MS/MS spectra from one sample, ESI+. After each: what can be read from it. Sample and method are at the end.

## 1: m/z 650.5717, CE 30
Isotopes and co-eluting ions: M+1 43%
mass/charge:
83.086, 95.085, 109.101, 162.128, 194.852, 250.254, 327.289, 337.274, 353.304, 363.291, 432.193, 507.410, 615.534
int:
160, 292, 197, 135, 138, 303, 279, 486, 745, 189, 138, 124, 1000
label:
C6H11+, C7H11+, C8H13+, C11H16N+, -, -, C20H39O3+, -, C22H41O3+, -, -, -, C40H71O4+
Assignment: Lipid: DG 37:3 (C40H72O5, [M+NH4]+). Eluted at 17.0 min.

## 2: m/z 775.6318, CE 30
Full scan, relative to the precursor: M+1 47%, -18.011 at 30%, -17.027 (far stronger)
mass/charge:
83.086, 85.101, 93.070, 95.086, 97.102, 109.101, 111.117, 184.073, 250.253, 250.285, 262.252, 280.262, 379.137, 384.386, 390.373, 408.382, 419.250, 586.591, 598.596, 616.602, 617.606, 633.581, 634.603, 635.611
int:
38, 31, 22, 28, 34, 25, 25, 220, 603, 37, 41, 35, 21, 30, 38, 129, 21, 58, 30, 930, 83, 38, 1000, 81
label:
-, -, -, -, -, -, -, C5H15NO4P+, C17H32N+, -, C18H32N+, -, -, -, -, C26H50NO2+, -, C40H76NO+, -, C41H78NO2+, -, -, -, -
Assignment: Ion C43H88N2O7P+, likely [M+H]+ of C43H87N2O7P; structure open. Likely class: Organic phosphoric acids and derivatives. (p = 0.98). Eluted at 17.0 min.

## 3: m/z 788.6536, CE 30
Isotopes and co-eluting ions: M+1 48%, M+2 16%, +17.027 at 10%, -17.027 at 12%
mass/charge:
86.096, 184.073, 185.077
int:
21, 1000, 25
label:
-, C5H15NO4P+, -
Assignment: Ion C45H91NO7P+, likely [M+H]+ of C45H90NO7P; structure open. (p = 0.99). Eluted at 17.1 min.

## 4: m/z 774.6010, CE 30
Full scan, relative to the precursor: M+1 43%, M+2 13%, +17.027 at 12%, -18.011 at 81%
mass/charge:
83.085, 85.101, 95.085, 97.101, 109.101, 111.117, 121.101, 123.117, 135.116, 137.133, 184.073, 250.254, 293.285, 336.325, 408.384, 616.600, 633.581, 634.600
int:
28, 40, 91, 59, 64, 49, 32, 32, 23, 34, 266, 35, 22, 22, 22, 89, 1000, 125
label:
-, C6H13+, C7H11+, C7H13+, C8H13+, C8H15+, -, -, -, -, C5H15NO4P+, -, -, -, -, C41H78NO2+, C41H77O4+, -
Assignment: The ion is C43H85NO8P+. Likely class: Glycerophospholipids. (p = 1.00). Eluted at 17.1 min.

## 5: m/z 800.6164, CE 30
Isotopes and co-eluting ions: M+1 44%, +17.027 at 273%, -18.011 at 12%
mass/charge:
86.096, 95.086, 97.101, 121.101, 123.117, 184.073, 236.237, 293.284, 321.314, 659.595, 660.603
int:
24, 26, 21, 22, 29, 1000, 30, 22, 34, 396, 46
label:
-, -, -, -, -, C5H15NO4P+, -, -, -, C43H79O4+, C39H83NO4P+
Assignment: The ion is C45H87NO8P+. Likely class: Glycerophospholipids. (p = 0.98). Eluted at 17.1 min.

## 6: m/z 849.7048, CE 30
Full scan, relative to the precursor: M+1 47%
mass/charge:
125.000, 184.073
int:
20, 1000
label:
-, C5H15NO4P+
Assignment: The ion is C47H98N2O8P+. (p = 0.95). Eluted at 17.1 min.

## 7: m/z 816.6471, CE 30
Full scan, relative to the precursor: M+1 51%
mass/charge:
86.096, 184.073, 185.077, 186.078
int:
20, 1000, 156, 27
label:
-, C5H15NO4P+, -, -
Assignment: Lipid: PC 38:1 (C46H90NO8P, [M+H]+). Sum composition; the individual chains are not resolved. Eluted at 17.1 min.

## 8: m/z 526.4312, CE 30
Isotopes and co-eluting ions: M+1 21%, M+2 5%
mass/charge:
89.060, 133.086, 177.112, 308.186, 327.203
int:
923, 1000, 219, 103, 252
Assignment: Ion C27H60NO8+, likely [M+NH4]+ of C27H56O8; structure open. Likely class: Organooxygen compounds. (p = 0.98). Eluted at 17.1 min.
Possible structures for C27H56O8 [M+NH4]+ (probability): CCCCCCCCCCCCCOCCOCCOCCOCCOCCOCCOCCO (19%); CCCCCCCCCCCC(C)OCCOCCOCCOCCOCCOCCOCCO (in silico) (10%); none of these (71%)

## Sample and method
Organism: Caenorhabditis elegans
Instrument: Thermo Orbitrap ID-X Tribrid
Medium: NGM plates with OP50, 51 mM NaCl
Genotype: wild type
Time: day 1 adult
Material: whole worms (day 1 adults)
Method: positive mode lipidomics, C18
Run details: sample source: C.Elegans tissue
Title: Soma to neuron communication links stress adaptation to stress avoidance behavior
